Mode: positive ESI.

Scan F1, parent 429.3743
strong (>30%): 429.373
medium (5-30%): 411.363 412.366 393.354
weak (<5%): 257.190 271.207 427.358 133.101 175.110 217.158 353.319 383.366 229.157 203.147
C29H49O2+; most likely C29H48O2 as [M+H]+. No structure assigned. RT = 6.1 min.
Candidates for C29H48O2 [M+H]+, with the chance of each: CCC(CCC(C)C1CCC2C3C(=O)C=C4CC(O)CCC4(C)C3CCC12C)C(C)C 12%; CCC(CCC(C)C1CCC2C3C(C=O)=C4CC(O)CCC4(C)C3CCC12C)C(C)C 8%; Stigmastane-3,6-dione, CCC(CCC(C)C1CCC2C3CC(=O)C4CC(=O)CCC4(C)C3CCC12C)C(C)C 4%; something else 76%
Fragment ions: 429.373 = precursor; 411.363 = C29H47O+ loss of H2O; 393.354 = C29H45+ loss of 2 H2O; 383.366 = C28H47+ loss of CH2O2; 353.319 = C26H41+ loss of C3H8O2; 271.207 = C19H27O+; 257.190 = C18H25O+; 229.157 = C16H21O+; 217.158 = C15H21O+; 175.110 = C12H15O+; 133.101 = C10H13+

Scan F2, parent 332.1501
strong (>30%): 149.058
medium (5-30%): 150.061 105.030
[M+NH4]+ of C18H18O5: Diethylene glycol dibenzoate, O=C(OCCOCCOC(=O)c1ccccc1)c1ccccc1. RT = 4.2 min.
Candidates for C18H18O5 [M+NH4]+, with the chance of each: Diethylene glycol dibenzoate, O=C(OCCOCCOC(=O)c1ccccc1)c1ccccc1 97%; something else 3%
Fragment ions: 149.058 = C9H9O2+

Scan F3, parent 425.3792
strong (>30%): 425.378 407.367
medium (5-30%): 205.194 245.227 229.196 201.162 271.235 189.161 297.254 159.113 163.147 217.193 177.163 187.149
The ion is C30H49O+. RT = 5.9 min.
Fragment ions: 425.378 = precursor; 407.367 = C30H47+ loss of H2O; 297.254 = C22H33+; 245.227 = C18H29+; 229.196 = C17H25+; 217.193 = C16H25+; 205.194 = C15H25+; 201.162 = C15H21+; 189.161 = C14H21+; 187.149 = C14H19+; 177.163 = C13H21+; 163.147 = C12H19+

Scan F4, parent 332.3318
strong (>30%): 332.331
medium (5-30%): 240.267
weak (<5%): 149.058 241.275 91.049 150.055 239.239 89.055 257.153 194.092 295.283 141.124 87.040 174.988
[M]+ of C23H42N: Benzyl-dimethyl-tetradecylammonium, CCCCCCCCCCCCCC[N+](C)(C)Cc1ccccc1, or an isomer much like it. Class: Benzene and substituted derivatives. RT = 5.1 min.
Candidates, with the chance of each: Benzyl-dimethyl-tetradecylammonium, CCCCCCCCCCCCCC[N+](C)(C)Cc1ccccc1 as [M]+ 39%; N-benzylhexadecan-1-amine, CCCCCCCCCCCCCCCCNCc1ccccc1 as [M+H]+ 5%; Piptamine(antibiotic), CCCCCCCCCCCCCCCN(C)Cc1ccccc1 as [M+H]+ 4%; something else 52%
Fragment ions: 332.331 = precursor; 240.267 = C16H34N+ loss of C7H8

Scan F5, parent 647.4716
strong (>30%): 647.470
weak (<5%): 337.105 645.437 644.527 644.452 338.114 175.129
Unassigned. RT = 5.5 min

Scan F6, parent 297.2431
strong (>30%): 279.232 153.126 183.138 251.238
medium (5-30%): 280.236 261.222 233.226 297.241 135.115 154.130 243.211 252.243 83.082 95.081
C18H33O3+; most likely C18H32O3 as [M+H]+. No structure assigned. RT = 4.8 min.
Fragment ions: 297.241 = precursor; 279.232 = C18H31O2+ loss of H2O; 261.222 = C18H29O+ loss of 2 H2O; 251.238 = C17H31O+ loss of CH2O2; 243.211 = C18H27+ loss of 3 H2O; 233.226 = C17H29+ loss of CH2O2 + H2O; 183.138 = C11H19O2+; 153.126 = C10H17O+; 135.115 = C10H15+

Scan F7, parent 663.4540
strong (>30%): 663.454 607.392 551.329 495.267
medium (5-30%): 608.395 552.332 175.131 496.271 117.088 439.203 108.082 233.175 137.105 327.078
[M+H]+ of C42H63O4P. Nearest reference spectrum Tris(2,4-di-tert-butylphenyl)phosphate, CC(C)(C)c1ccc(OP(=O)(Oc2ccc(C(C)(C)C)cc2C(C)(C)C)Oc2ccc(C(C)(C)C)cc2C(C)(C)C)c(C(C)(C)C)c1; the fit is partial, so an isomer is as likely. RT = 6.4 min.
Fragment ions: 663.454 = precursor; 607.392 = C38H56O4P+ loss of C4H8; 551.329 = C34H48O4P+; 495.267 = C30H40O4P+; 439.203 = C26H32O4P+

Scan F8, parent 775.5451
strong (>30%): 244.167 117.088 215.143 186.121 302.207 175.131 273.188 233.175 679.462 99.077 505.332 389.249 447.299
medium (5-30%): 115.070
No confident match or formula. RT = 6.2 min

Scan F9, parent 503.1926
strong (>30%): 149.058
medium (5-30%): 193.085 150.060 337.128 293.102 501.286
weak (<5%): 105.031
C26H31O10+; most likely C26H30O10 as [M+H]+. No structure assigned. RT = 4.2 min.
Candidates for C26H30O10 [M+H]+, with the chance of each: O=C(CCC(=O)OCCOCCOC(=O)c1ccccc1)OCCOCCOC(=O)c1ccccc1 (in silico) 22%; something else 78%
Fragment ions: 337.128 = C17H21O7+; 293.102 = C15H17O6+; 193.085 = C11H13O3+; 149.058 = C9H9O2+; 105.031 = C7H5O+

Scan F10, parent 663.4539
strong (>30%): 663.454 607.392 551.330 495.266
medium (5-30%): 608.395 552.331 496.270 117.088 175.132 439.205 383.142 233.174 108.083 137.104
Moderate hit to Tris(2,4-di-tert-butylphenyl)phosphate, CC(C)(C)c1cc(C(C)(C)C)ccc1OP(=O)(Oc1ccc(C(C)(C)C)cc1C(C)(C)C)Oc1ccc(C(C)(C)C)cc1C(C)(C)C; C42H63O4P as [M+H]+. The formula is firmer than the structure. RT = 6.4 min.
Fragment ions: 663.454 = precursor; 607.392 = C38H56O4P+ loss of C4H8; 551.330 = C34H48O4P+; 495.266 = C30H40O4P+; 439.205 = C26H32O4P+; 383.142 = C22H24O4P+

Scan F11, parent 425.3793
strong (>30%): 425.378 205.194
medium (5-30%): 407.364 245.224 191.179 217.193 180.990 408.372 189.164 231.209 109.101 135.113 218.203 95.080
The ion is C30H49O+. RT = 6.5 min.
Fragment ions: 425.378 = precursor; 407.364 = C30H47+ loss of H2O; 245.224 = C18H29+; 231.209 = C17H27+; 217.193 = C16H25+; 205.194 = C15H25+; 191.179 = C14H23+; 189.164 = C14H21+; 109.101 = C8H13+

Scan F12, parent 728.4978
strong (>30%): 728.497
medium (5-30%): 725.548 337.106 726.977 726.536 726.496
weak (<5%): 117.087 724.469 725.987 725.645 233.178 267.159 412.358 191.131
Unassigned. RT = 6.0 min

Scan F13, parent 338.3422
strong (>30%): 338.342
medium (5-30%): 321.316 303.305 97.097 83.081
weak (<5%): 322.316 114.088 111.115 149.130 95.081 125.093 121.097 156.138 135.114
C22H44NO+; most likely C22H43NO as [M+H]+. No structure assigned. RT = 5.9 min.
Fragment ions: 338.342 = precursor; 321.316 = C22H41O+ loss of NH3; 303.305 = C22H39+ loss of H2O + NH3; 156.138 = C9H18NO+; 149.130 = C11H17+; 111.115 = C8H15+

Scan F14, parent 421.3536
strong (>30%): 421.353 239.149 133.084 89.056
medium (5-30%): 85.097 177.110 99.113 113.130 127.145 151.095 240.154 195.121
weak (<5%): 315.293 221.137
C23H49O6+; most likely C23H48O6 as [M+H]+. No structure assigned. Class: Organooxygen compounds. RT = 4.9 min.
Candidates for C23H48O6 [M+H]+, with the chance of each: 2-[2-[2-[2-(2-tridecoxyethoxy)ethoxy]ethoxy]ethoxy]ethanol, CCCCCCCCCCCCCOCCOCCOCCOCCOCCO 46%; CC(C)CC(C)CC(C)CC(C)COCCOCCOCCOCCOCCO 4%; CC(C)CC(C)CCCC(C)CCOCCOCCOCCOCCOCCO 3%; something else 47%
Fragment ions: 421.353 = precursor; 239.149 = C10H23O6+; 195.121 = C8H19O5+; 151.095 = C6H15O4+

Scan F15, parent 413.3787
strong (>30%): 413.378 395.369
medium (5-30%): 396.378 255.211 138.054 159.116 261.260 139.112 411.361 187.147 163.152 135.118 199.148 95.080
Tentative composition C29H49O+. RT = 5.7 min.
Fragment ions: 413.378 = precursor; 395.369 = C29H47+ loss of H2O; 255.211 = C19H27+; 199.148 = C15H19+; 187.147 = C14H19+; 159.116 = C12H15+; 139.112 = C9H15O+; 135.118 = C10H15+

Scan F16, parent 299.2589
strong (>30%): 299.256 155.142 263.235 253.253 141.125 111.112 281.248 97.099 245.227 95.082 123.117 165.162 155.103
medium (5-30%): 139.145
The ion is C18H35O3+. RT = 4.3 min.
Fragment ions: 299.256 = precursor; 281.248 = C18H33O2+ loss of H2O; 263.235 = C18H31O+ loss of 2 H2O; 253.253 = C17H33O+ loss of CH2O2; 245.227 = C18H29+ loss of 3 H2O; 165.162 = C12H21+; 155.142 = C10H19O+; 141.125 = C9H17O+; 123.117 = C9H15+; 97.099 = C7H13+

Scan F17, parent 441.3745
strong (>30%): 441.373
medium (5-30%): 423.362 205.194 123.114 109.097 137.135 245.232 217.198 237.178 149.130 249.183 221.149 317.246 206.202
The ion is C30H49O2+. RT = 6.1 min.
Fragment ions: 441.373 = precursor; 423.362 = C30H47O+ loss of H2O; 317.246 = C21H33O2+; 249.183 = C16H25O2+; 205.194 = C15H25+; 149.130 = C11H17+

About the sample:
Source: Homo sapiens
Mass spectrometer: maXis
Run details: material: skin; clinical group: healthy
Project: DrugMetabolism
